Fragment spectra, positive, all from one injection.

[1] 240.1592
[240.1590,1000] "C13H22NO3+ precursor" | [223.1322,262] "C13H19O3+" | [222.1483,251] "C13H20NO2+" | [212.1645,153] "C12H22NO2+" | [205.1221,124] "C13H17O2+" | [196.1699,62] "C12H22NO+" | [194.1540,171] "C12H20NO+" | [177.1271,65] "C12H17O+" | [149.0596,37] | [139.0750,46] "C8H11O2+" | [124.1120,42] "C8H14N+" | [123.0805,81] "C8H11O+" | [111.0806,54] "C7H11O+" | [105.0700,39] "C8H9+" | [100.1127,67] "C6H14N+" | [95.0860,69] "C7H11+" | [93.0701,40] "C7H9+" | [83.0496,40] "C5H7O+"
Identity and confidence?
Composition C13H22NO3+; not identified further. Confidence 1.00. tR 6.3 min.

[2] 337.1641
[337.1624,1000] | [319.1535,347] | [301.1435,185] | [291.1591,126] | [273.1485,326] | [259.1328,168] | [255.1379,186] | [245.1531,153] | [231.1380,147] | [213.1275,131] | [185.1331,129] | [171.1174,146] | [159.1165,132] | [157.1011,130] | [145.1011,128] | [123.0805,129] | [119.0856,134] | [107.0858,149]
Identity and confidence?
No confident match or formula. tR 6.4 min.

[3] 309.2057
[309.2067,433] "C18H29O4+ precursor" | [291.1955,440] "C18H27O3+" | [291.1594,99] | [273.1848,138] "C18H25O2+" | [215.1430,148] "C15H19O+" | [197.1326,111] "C15H17+" | [173.1324,104] "C13H17+" | [155.1067,809] "C9H15O2+" | [139.0753,106] "C8H11O2+" | [137.0961,378] "C9H13O+" | [135.1169,141] "C10H15+" | [119.0858,139] "C9H11+" | [113.0964,357] "C7H13O+" | [111.0808,1000] "C7H11O+" | [107.0860,106] "C8H11+" | [97.0653,256] "C6H9O+" | [95.0860,288] "C7H11+" | [93.0703,168] "C7H9+"
Best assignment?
Composition C18H29O4+; not identified further. Confidence 0.99. tR 6.6 min.

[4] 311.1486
[293.1385,424] "C16H21O5+" | [275.1644,375] | [247.1323,463] "C15H19O3+" | [233.1173,303] "C14H17O3+" | [159.1165,348] "C12H15+" | [149.0961,308] "C10H13O+" | [145.1013,405] "C11H13+" | [133.1013,307] "C10H13+" | [129.0547,649] "C6H9O3+" | [123.0806,406] "C8H11O+" | [121.1012,299] "C9H13+" | [111.0444,1000] "C6H7O2+" | [109.1013,338] "C8H13+" | [109.0649,328] "C7H9O+" | [107.0859,320] "C8H11+" | [105.0701,333] "C8H9+" | [101.0602,368] "C5H9O2+" | [95.0496,331] "C6H7O+"
What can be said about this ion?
Composition C16H23O6+; not identified further. Confidence 0.99. tR 6.6 min.

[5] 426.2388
[409.1871,85] | [408.2300,1000] "C24H30N3O3+" | [391.1729,134] | [373.2020,35] | [373.1623,87] | [363.1801,70] | [355.1524,39] | [345.1697,109] "C18H23N3O4+•" | [327.1959,35] | [327.1589,65] "C20H23O4+" | [317.1753,57] "C19H25O4+" | [313.1437,36] | [299.1640,48] "C19H23O3+" | [285.1483,35] | [281.1543,35] | [145.1014,39] | [119.0856,43] "C9H11+" | [105.0700,38]
Identity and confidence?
Ion C24H32N3O4+; neutral C24H31N3O4, RDBE 11; structure open. tR 6.7 min.

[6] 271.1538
[271.1512,253] "C14H23O5+ precursor" | [253.1432,1000] "C14H21O4+" | [236.1346,87] | [235.1325,188] "C14H19O3+" | [209.1534,564] "C13H21O2+" | [207.1379,270] "C13H19O2+" | [193.1225,144] "C12H17O2+" | [175.1119,124] "C12H15O+" | [157.1009,88] "C12H13+" | [149.0960,103] "C10H13O+" | [147.1169,93] "C11H15+" | [133.1015,109] "C10H13+" | [123.0807,91] "C8H11O+" | [119.0856,85] "C9H11+" | [109.1017,92] "C8H13+" | [107.0859,122] "C8H11+" | [97.0654,106] "C6H9O+" | [95.0861,204] "C7H11+"
Identity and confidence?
Ion C14H23O5+, likely [M+H]+ of C14H22O5; structure open. Confidence 0.91. tR 6.8 min.

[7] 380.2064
[380.2090,211] "C20H30NO6+ precursor" | [363.1807,814] "C20H27O6+" | [363.1425,187] | [345.1696,1000] "C20H25O5+" | [345.1331,134] | [331.1537,387] "C19H23O5+" | [327.1594,495] "C20H23O4+" | [317.1754,481] "C19H25O4+" | [317.1385,162] "C18H21O5+" | [303.1598,172] "C18H23O4+" | [301.1795,140] "C19H25O3+" | [299.1646,474] "C19H23O3+" | [285.1489,260] "C18H21O3+" | [281.1542,217] "C19H21O2+" | [271.1692,214] "C18H23O2+" | [267.1385,151] "C18H19O2+" | [257.1539,251] "C17H21O2+" | [133.1015,145] "C10H13+"
Identity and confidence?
Ion C20H30NO6+, likely [M+NH4]+ of C20H26O6; structure open. Confidence 0.98. tR 6.9 min.

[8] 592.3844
[592.3852,1000] "C33H54NO8+ precursor" | [574.3743,114] "C33H52NO7+" | [532.3652,64] "C31H50NO6+" | [222.1857,18] | [140.1070,831] "C8H14NO+" | [122.0967,91] "C8H12N+" | [81.0705,19]
Annotation?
Composition C33H54NO8+; not identified further. Confidence 0.91. tR 7.0 min.

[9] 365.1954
[365.1944,1000] "C20H29O6+ precursor" | [347.1853,266] "C20H27O5+" | [329.1753,184] "C20H25O4+" | [319.1907,122] "C19H27O4+" | [305.1741,122] | [301.1800,236] "C19H25O3+" | [301.1434,142] "C18H21O4+" | [283.1697,147] "C19H23O2+" | [159.1173,109] "C12H15+" | [149.0966,114] "C10H13O+" | [135.0806,105] "C9H11O+" | [133.1012,107] "C10H13+" | [123.0808,108] "C8H11O+" | [121.1016,116] "C9H13+" | [119.0858,130] "C9H11+" | [107.0859,109] "C8H11+" | [105.0703,115] "C8H9+" | [95.0862,128] "C7H11+"
Best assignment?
Ion C20H29O6+, likely [M+H]+ of C20H28O6; structure open. Confidence 0.93. tR 7.0 min.

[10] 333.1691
[333.1681,1000] "C19H25O5+ precursor" | [315.1957,212] | [315.1590,293] "C19H23O4+" | [297.1483,156] "C19H21O3+" | [287.1642,254] "C18H23O3+" | [269.1538,231] "C18H21O2+" | [173.1329,138] "C13H17+" | [171.1169,122] "C13H15+" | [157.1006,138] "C12H13+" | [145.1012,121] "C11H13+" | [133.1013,126] "C10H13+" | [121.1013,127] "C9H13+" | [119.0857,137] "C9H11+" | [111.0443,146] "C6H7O2+" | [109.1015,130] "C8H13+" | [107.0858,150] "C8H11+" | [95.0860,185] "C7H11+" | [81.0705,133] "C6H9+"
Annotation?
Composition C19H25O5+; not identified further. Confidence 1.00. tR 7.1 min.

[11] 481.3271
[464.2986,233] | [446.2898,767] "C26H40NO5+" | [428.2799,559] "C26H38NO4+" | [410.2688,369] "C26H36NO3+" | [353.2472,203] "C24H33O2+" | [335.2367,1000] "C24H31O+" | [317.2257,393] | [253.1583,169] "C18H21O+" | [235.1485,148] "C18H19+" | [227.1429,239] "C16H19O+" | [209.1325,164] "C16H17+" | [199.1489,123] "C15H19+" | [159.1172,86] "C12H15+" | [157.1016,106] "C12H13+" | [138.0913,178] "C8H12NO+" | [135.0805,82] "C9H11O+" | [107.0857,129] "C8H11+" | [95.0862,94] "C7H11+"
Best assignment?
Composition C26H45N2O6+; not identified further. Class: Steroids and steroid derivatives. Confidence 1.00. tR 7.1 min.

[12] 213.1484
[195.1380,730] "C12H19O2+" | [177.1274,854] "C12H17O+" | [159.1169,427] "C12H15+" | [153.1275,114] "C10H17O+" | [149.1326,301] "C11H17+" | [137.0961,275] "C9H13O+" | [135.1169,606] "C10H15+" | [133.1013,315] "C10H13+" | [119.0858,1000] "C9H11+" | [117.0702,123] "C9H9+" | [111.0808,364] "C7H11O+" | [107.0859,215] "C8H11+" | [97.0652,282] "C6H9O+" | [95.0861,148] "C7H11+" | [95.0496,176] "C6H7O+" | [93.0704,281] "C7H9+" | [91.0547,253] "C7H7+" | [81.0705,162] "C6H9+"
Identity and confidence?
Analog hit: 12-hydroxyjasmonic acid | O=C(O)CC1CCC(=O)C1CC=CCCO | [M+H]+ | delta -13.9793 | +H2 -O. Formula C12H20O3, [M+H]+. The formula is firmer than the structure. tR 7.1 min.

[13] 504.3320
[504.3328,1000] "C29H46NO6+ precursor" | [486.3216,311] "C29H44NO5+" | [476.3407,35] | [430.3332,69] "C27H44NO3+" | [175.1127,24] | [161.0960,30] | [159.1182,25] | [147.0803,26] | [135.0808,25] | [110.0968,964] "C7H12N+" | [109.0653,52] "C7H9O+" | [107.0860,29] | [95.0860,30] | [95.0496,36] | [93.0704,74] "C7H9+" | [91.0550,30] | [82.0660,29] | [81.0706,41] "C6H9+"
Which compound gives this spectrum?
Composition C29H46NO6+; not identified further. Confidence 1.00. tR 7.2 min.

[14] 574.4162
[266.1713,70] | [233.1754,180] "C12H25O4+" | [191.1280,178] "C9H19O4+" | [182.1172,365] "C10H16NO2+" | [175.1332,406] "C9H19O3+" | [161.0953,67] | [151.0971,70] "C6H15O4+" | [133.0860,732] "C6H13O3+" | [122.0967,385] | [117.0912,1000] "C6H13O2+" | [115.0755,168] "C6H11O2+" | [109.0650,85] "C7H9O+" | [105.0704,91] "C8H9+" | [97.0652,68] "C6H9O+" | [89.0602,351] "C4H9O2+" | [87.0446,96] "C4H7O2+" | [81.0706,85] "C6H9+" | [75.0446,80] "C3H7O2+"
Identity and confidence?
Composition C27H60NO11+; not identified further. Confidence 0.97. tR 7.4 min.

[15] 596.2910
[561.2584,117] | [433.2065,375] "C20H33O10+" | [389.1806,237] "C18H29O9+" | [345.1545,156] "C16H25O8+" | [323.1683,24] | [261.1330,27] | [235.1169,31] | [217.1072,976] "C10H17O5+" | [199.0966,62] "C10H15O4+" | [173.0809,1000] "C8H13O4+" | [155.0703,868] "C8H11O3+" | [129.0551,56] "C6H9O3+" | [127.0759,32] | [111.0444,221] "C6H7O2+" | [101.0603,44] "C5H9O2+" | [95.0855,24] | [93.0707,28] | [83.0498,68] "C5H7O+"
Annotation?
Ion C26H46NO14+, likely [M+NH4]+ of C26H42O14; structure open. Class: Carboxylic acids and derivatives. Confidence 0.91. tR 7.4 min.
Chance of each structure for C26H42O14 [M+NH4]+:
- O=C(O)CCCCC(=O)OCCOCCOC(=O)CCCCC(=O)OCCOCCOC(=O)CCCCC(=O)O (in silico): 19%
- not listed: 81%

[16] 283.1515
[283.1514,1000] "C13H24NaO5+ precursor" | [265.1423,78] "C13H22NaO4+" | [247.1674,110] | [247.1324,90] | [177.1274,87] "C12H17O+" | [159.1166,77] "C12H15+" | [149.0957,93] "C10H13O+" | [135.1169,83] "C10H15+" | [135.0803,78] "C9H11O+" | [123.0806,395] "C8H11O+" | [121.1016,137] "C9H13+" | [119.0857,88] "C9H11+" | [109.1013,78] "C8H13+" | [109.0651,130] "C7H9O+" | [107.0860,137] "C8H11+" | [95.0859,150] "C7H11+" | [93.0703,90] "C7H9+" | [81.0703,92] "C6H9+"
Identity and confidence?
Ion C13H24NaO5+, likely [M+Na]+ of C13H24O5; structure open. Another ion of the same compound would help confirm this. Confidence 0.92. tR 7.5 min.

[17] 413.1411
[413.1410,958] "C25H22N2O2P+ precursor" | [396.1662,86] | [396.1161,524] "C25H19NO2P+" | [395.1319,595] | [350.1087,157] | [337.1636,136] | [324.0936,599] | [285.0099,1000] | [268.9786,382] | [159.1170,85] | [145.1015,105] | [119.0855,102] | [117.0913,147] | [109.1017,120] | [109.0653,86] | [88.0479,156] | [87.0446,801] | [81.0705,87]
What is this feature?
Ion C25H22N2O2P+; neutral C25H21N2O2P, RDBE 17; structure open. tR 7.7 min.

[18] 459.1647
[459.1637,395] "C26H24FN4OS+ precursor" | [442.1385,93] "C26H21FN3OS+" | [441.1540,107] "C26H22FN4S+" | [424.1277,1000] "C26H19FN3S+" | [398.1120,83] "C24H17FN3S+" | [359.0283,67] | [342.9970,25] | [285.0096,30] | [276.0903,22] | [145.0792,47] "C6H13N2S+" | [91.0579,85] "C4H11S+"
Which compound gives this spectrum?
Formula C26H23FN4OS ([M+H]+), rings plus double bonds: 17. No structure assigned. tR 7.7 min.

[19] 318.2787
[318.2791,1000] "C21H36NO+ precursor" | [226.2165,267] "C14H28NO+" | [95.0860,10] | [91.0547,423] "C7H7+"
What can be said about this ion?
Composition C21H36NO+; not identified further. Class: Benzene and substituted derivatives. Confidence 1.00. tR 7.8 min.

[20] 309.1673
[309.1673,1000] "C15H26NaO5+ precursor" | [291.1949,109] | [291.1588,52] | [273.1850,71] | [235.1672,51] "C13H24NaO2+" | [175.1119,51] "C12H15O+" | [161.0963,51] "C11H13O+" | [137.0962,49] "C9H13O+" | [133.1015,68] "C10H13+" | [123.0807,129] "C8H11O+" | [121.1011,103] "C9H13+" | [119.0859,57] "C9H11+" | [109.1015,57] "C8H13+" | [109.0650,51] "C7H9O+" | [107.0860,78] "C8H11+" | [95.0861,80] "C7H11+" | [93.0704,70] "C7H9+" | [91.0547,64] "C7H7+"
Identity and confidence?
Composition C15H26NaO5+; not identified further. Another ion of the same compound would help confirm this. Confidence 0.95. tR 8.1 min.

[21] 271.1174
[271.1145,74] | [253.1780,29] | [239.0913,1000] "C12H15O5+" | [235.1691,38] | [193.0858,21] | [179.0702,61] "C10H11O3+" | [161.0598,184] "C10H9O2+" | [151.0753,59] "C9H11O2+" | [133.0649,115] "C9H9O+" | [131.0338,43] "C5H7O4+" | [123.0808,60] "C8H11O+" | [121.1011,26] | [109.1015,26] | [105.0702,49] "C8H9+" | [97.0652,21] | [95.0860,40] "C7H11+" | [83.0861,35] | [81.0703,23]
Which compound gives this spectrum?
Ion C13H19O6+, likely [M+H]+ of C13H18O6; structure open. Confidence 0.98. tR 8.2 min.

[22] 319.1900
[319.1898,1000] "C19H27O4+ precursor" | [301.1804,479] "C19H25O3+" | [283.1696,231] "C19H23O2+" | [273.1844,127] "C18H25O2+" | [255.1749,112] "C18H23O+" | [173.1326,107] "C13H17+" | [171.1172,129] "C13H15+" | [163.1118,147] "C11H15O+" | [161.0964,118] "C11H13O+" | [157.1015,120] "C12H13+" | [145.1012,290] "C11H13+" | [133.1014,107] "C10H13+" | [121.1014,155] "C9H13+" | [119.0860,119] "C9H11+" | [109.1017,118] "C8H13+" | [107.0858,136] "C8H11+" | [95.0862,153] "C7H11+" | [93.0703,112] "C7H9+"
What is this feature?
Composition C19H27O4+; not identified further. Confidence 1.00. tR 8.4 min.

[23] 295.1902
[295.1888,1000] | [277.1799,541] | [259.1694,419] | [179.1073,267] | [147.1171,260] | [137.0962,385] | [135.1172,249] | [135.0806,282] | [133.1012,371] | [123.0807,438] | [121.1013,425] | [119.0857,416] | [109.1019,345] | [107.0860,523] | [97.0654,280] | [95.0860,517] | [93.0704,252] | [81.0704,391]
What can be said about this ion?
Unassigned. tR 8.4 min.

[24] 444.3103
[426.3003,880] "C27H40NO3+" | [355.2115,197] | [337.2522,1000] "C24H33O+" | [319.2423,616] "C24H31+" | [227.1796,174] "C17H23+" | [227.1435,326] "C16H19O+" | [213.1639,291] "C16H21+" | [209.1328,340] "C16H17+" | [199.1482,148] "C15H19+" | [172.0967,201] "C8H14NO3+" | [159.1169,195] "C12H15+" | [145.1015,152] "C11H13+" | [133.1012,179] "C10H13+" | [109.1017,156] "C8H13+" | [107.0858,190] "C8H11+" | [95.0862,169] "C7H11+" | [93.0706,148] "C7H9+" | [90.0554,846] "C3H8NO2+"
Identity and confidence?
Composition C27H42NO4+; not identified further. Class: Steroids and steroid derivatives. Confidence 1.00. tR 8.5 min.

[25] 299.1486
[267.1223,235] "C14H19O5+" | [249.1119,313] "C14H17O4+" | [235.0961,325] "C13H15O4+" | [225.1118,364] "C12H17O4+" | [223.1322,150] "C13H19O3+" | [221.1168,476] "C13H17O3+" | [205.1223,604] "C13H17O2+" | [191.1067,134] "C12H15O2+" | [189.0909,559] "C12H13O2+" | [165.0909,1000] "C10H13O2+" | [163.1118,136] "C11H15O+" | [161.0960,224] "C11H13O+" | [149.0960,368] "C10H13O+" | [145.1013,323] "C11H13+" | [133.1011,157] "C10H13+" | [131.0854,134] "C10H11+" | [109.1015,154] "C8H13+" | [107.0858,128] "C8H11+"
What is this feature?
Ion C15H23O6+, likely [M+H]+ of C15H22O6; structure open. Confidence 0.97. tR 8.5 min.

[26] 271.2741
[271.2740,313] "C16H35N2O+ precursor" | [254.2481,123] "C16H32NO+" | [240.2321,1000] "C15H30NO+" | [239.0914,195] | [235.1694,102] | [207.1743,174] | [189.1637,173] | [165.1637,73] | [141.0913,63] | [137.0962,61] "C9H13O+" | [133.1012,78] "C10H13+" | [123.0806,63] "C8H11O+" | [119.0858,64] "C9H11+" | [111.1172,71] "C8H15+" | [109.1014,109] "C8H13+" | [95.0860,144] "C7H11+" | [83.0861,65] "C6H11+" | [81.0704,76] "C6H9+"
Best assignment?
Ion C16H35N2O+, likely [M+H]+ of C16H34N2O; structure open. Confidence 0.95. tR 8.6 min.

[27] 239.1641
[203.1428,338] "C14H19O+" | [193.1587,392] "C13H21O+" | [185.1324,296] "C14H17+" | [175.1482,1000] "C13H19+" | [153.0910,303] | [147.1169,359] "C11H15+" | [137.0960,509] "C9H13O+" | [133.1013,521] "C10H13+" | [123.0806,427] "C8H11O+" | [119.0857,957] "C9H11+" | [109.1015,562] "C8H13+" | [107.0859,383] "C8H11+" | [105.0703,322] "C8H9+" | [95.0860,833] "C7H11+" | [93.0704,597] "C7H9+" | [91.0547,375] "C7H7+" | [83.0861,320] "C6H11+" | [81.0705,570] "C6H9+"
What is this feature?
Level 3: related to the [M+H-H2O]+ ion of Brassylic acid, O=C(O)CCCCCCCCCCCC(=O)O, with +C (+12.0000 Da). That gives C14H23O3+. The scaffold is a hypothesis. tR 8.6 min.

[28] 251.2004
[251.2005,236] "C16H27O2+ precursor" | [233.1535,333] | [191.1431,205] "C13H19O+" | [175.1485,229] "C13H19+" | [173.1327,267] "C13H17+" | [149.1327,269] "C11H17+" | [135.1169,402] "C10H15+" | [133.1012,359] "C10H13+" | [123.1168,244] "C9H15+" | [121.1011,308] "C9H13+" | [119.0858,266] "C9H11+" | [109.1015,1000] "C8H13+" | [107.0859,416] "C8H11+" | [105.0702,177] "C8H9+" | [95.0860,654] "C7H11+" | [93.0703,208] "C7H9+" | [83.0861,410] "C6H11+" | [81.0706,262] "C6H9+"
Which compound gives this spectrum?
Composition C16H27O2+; not identified further. Confidence 1.00. tR 8.6 min.

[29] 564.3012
[529.2565,44] | [511.2708,72] | [506.5490,44] | [401.2166,188] "C20H33O8+" | [381.8760,48] | [329.1595,138] "C16H25O7+" | [311.1474,47] | [201.1122,1000] "C10H17O4+" | [183.1019,186] "C10H15O3+" | [159.0801,41] "C11H11O+" | [157.1020,40] "C12H13+" | [147.0655,351] "C6H11O4+" | [129.0547,458] "C6H9O3+" | [123.0807,42] "C8H11O+" | [111.0444,317] "C6H7O2+" | [109.1013,44] "C8H13+" | [101.0601,230] "C5H9O2+" | [83.0498,61] "C5H7O+"
Best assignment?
Ion C26H46NO12+, likely [M+NH4]+ of C26H42O12; structure open. Class: Carboxylic acids and derivatives. Confidence 0.98. tR 8.8 min.
Chance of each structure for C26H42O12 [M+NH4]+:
- O=C(O)CCCCC(=O)OCCCCOC(=O)CCCCC(=O)OCCCCOC(=O)CCCCC(=O)O (in silico): 18%
- not listed: 82%

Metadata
Source given for the study: environmental samples
Acquired on: Q Exactive
Preparation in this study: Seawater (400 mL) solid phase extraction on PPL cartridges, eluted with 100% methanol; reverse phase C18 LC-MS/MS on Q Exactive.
Sample metadata: method: C18 reverse phase, Q Exactive; extract: solid phase extraction (PPL), methanol elution; depth (m): 10; material: seawater dissolved organic matter; setting: reef
Title: DOM samples from Aruba 2019
Keywords: dissolved organic matter
